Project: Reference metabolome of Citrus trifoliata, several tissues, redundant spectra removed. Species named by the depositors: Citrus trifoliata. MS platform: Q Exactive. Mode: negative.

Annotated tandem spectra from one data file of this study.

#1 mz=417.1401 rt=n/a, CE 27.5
121.0284	100	C5H3N3O-•
59.0125	63
135.0440	32	C6H5N3O-•
71.0125	21
101.0232	15
89.0231	13
195.0655	12	C11H12FS-
286.0544	10	C15H12NO3S- loss of C5H10FN3
113.0232	9
85.0283	9
119.0338	6	C5H8FS-
151.0603	6	C6H12FOS-
295.1018	6
177.0548	5
-> C20H22FN4O3S- fits the precursor and fragments; [M-H]- of C20H23FN4O3S. Structure not assigned.

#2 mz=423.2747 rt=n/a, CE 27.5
255.2325	100	C16H31O2- loss of C8H8O4
78.9577	8
256.2362	7
59.0125	7
110.9843	7
167.0103	4
-> The ion is C24H39O6-.

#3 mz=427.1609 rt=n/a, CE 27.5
265.1079	100	C14H17O5- loss of C6H10O5
163.0755	81
221.1179	16	C13H17O3-
59.0125	15
247.0974	13	C14H15O4- loss of C6H12O6
266.1117	7
119.0855	5
164.0790	4
71.0125	4
203.1071	3
427.1625	3	C20H27O10- precursor
67.0175	3
-> Ion C20H27O10-, likely [M-H]- of C20H28O10; structure open.

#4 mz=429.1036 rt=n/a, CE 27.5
315.0720	100	C13H15O9- loss of C5H6O3
152.0105	66
108.0222	56	C6H4O2-•
153.0184	27
109.0300	26	C6H5O2-
429.1005	20	C18H21O12- precursor
59.0137	11	C2H3O2-
269.0451	7	C15H9O5- loss of C3H12O7
113.0250	6	C5H5O3-
316.0753	6
71.0139	5	C3H3O2-
85.0297	5	C4H5O2-
137.0234	5
59.0103	4
-> Ion C18H21O12-, likely [M-H]- of C18H22O12; structure open.
Candidates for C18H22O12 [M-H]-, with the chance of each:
O=C1OCC2(O)COC(OC3C(Oc4ccc(O)c1c4)OC(CO)C(O)C3O)C2O (in silico) 11%
not listed 89%

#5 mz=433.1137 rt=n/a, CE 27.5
229.0501	100	C13H9O4-
59.0125	29
151.0027	19
253.0502	17	C15H9O4- loss of C6H12O6
145.0284	14
271.0611	11	C15H11O5- loss of C6H10O5
185.0599	11
107.0127	8
65.0019	6
119.0491	6
230.0535	6
161.0597	6
143.0492	5
83.0125	5
-> Ion C21H21O10-, likely [M-H]- of C21H22O10; structure open.

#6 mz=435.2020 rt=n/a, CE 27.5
273.1493	100	C17H21O3- loss of C6H10O5
229.1592	25	C16H21O-
106.0412	13
107.0491	10
274.1526	7
59.0125	6
435.2018	6	C23H31O8- precursor
61.9869	4
138.0313	4
71.0124	3
-> Ion C23H31O8-, likely [M-H]- of C23H32O8; structure open.

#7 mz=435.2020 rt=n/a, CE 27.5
273.1495	100	C17H21O3- loss of C6H10O5
229.1596	25	C16H21O-
106.0412	14
99.0074	13
107.0492	10
59.0125	9
274.1536	8
138.0315	4
71.0124	4
68.9969	3
335.2080	3
-> Ion C23H31O8-, likely [M-H]- of C23H32O8; structure open.

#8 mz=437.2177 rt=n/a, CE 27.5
233.1542	100	C15H21O2-
59.0125	50
81.0333	16
137.0596	10
71.0125	8
377.1970	7	C21H29O6- loss of C2H4O2
234.1575	5
289.1449	5	C17H21O4- loss of C6H12O4
101.0233	5
99.0438	4
161.0445	4
215.1437	4
113.0235	3
-> Ion C23H33O8-, likely [M-H]- of C23H34O8; structure open.

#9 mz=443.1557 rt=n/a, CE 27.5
281.1029	100	C14H17O6- loss of C6H10O5
165.0548	44
137.0598	13
209.0449	12	C10H9O5-
263.0923	11	C14H15O5- loss of C6H12O6
191.0342	10
219.1021	8	C13H15O3-
59.0125	7
282.1062	7
237.1126	7	C13H17O4-
176.0471	7
443.1589	4	C20H27O11- precursor
163.0392	4
-> Ion C20H27O11-, likely [M-H]- of C20H28O11; structure open.

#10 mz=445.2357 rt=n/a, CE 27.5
277.2169	100	C18H29O2- loss of C4H9O5P
278.2207	8
78.9577	6
445.2351	5	C22H38O7P- precursor
110.9841	5
185.0211	5
-> Ion C22H38O7P-, likely [M-H]- of C22H39O7P; structure open. Class: Glycerophospholipids.
Candidates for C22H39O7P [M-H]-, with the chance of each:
CCC=CCC=CCC=CCCCCCCCC(=O)OCC(O)COP(=O)(O)OC (in silico) 13%
CCC=CCC=CCC=CCCCCCCCC(=O)OC(CO)COP(=O)(O)OC (in silico) 4%
not listed 83%

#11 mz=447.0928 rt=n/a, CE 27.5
447.0928	100	C21H19O11- precursor
255.0296	77
284.0325	64	C15H8O6-•
227.0344	59	C13H7O4-
285.0397	28
256.0355	10
59.0125	7
228.0381	3
-> Kaempferol-3-O-glucoside, C21H20O11, [M-H]-, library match (level 2). SMILES O=c1c(OC2OC(CO)C(O)C(O)C2O)c(-c2ccc(O)cc2)oc2cc(O)cc(O)c12 Isomers are not excluded. Compound class: Phenylpropanoids and polyketides > Flavonoids.

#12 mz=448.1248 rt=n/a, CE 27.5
270.0406	100	C14H8NO5- loss of C7H14O5
286.0719	45	C15H12NO5- loss of C6H10O5
448.1250	43	C21H22NO10- precursor
271.0479	41
255.0168	35
59.0125	11
256.0237	9
272.0547	5
227.0212	5
284.0569	3
71.0124	3
-> Ion C21H22NO10-, likely [M-H]- of C21H23NO10; structure open.
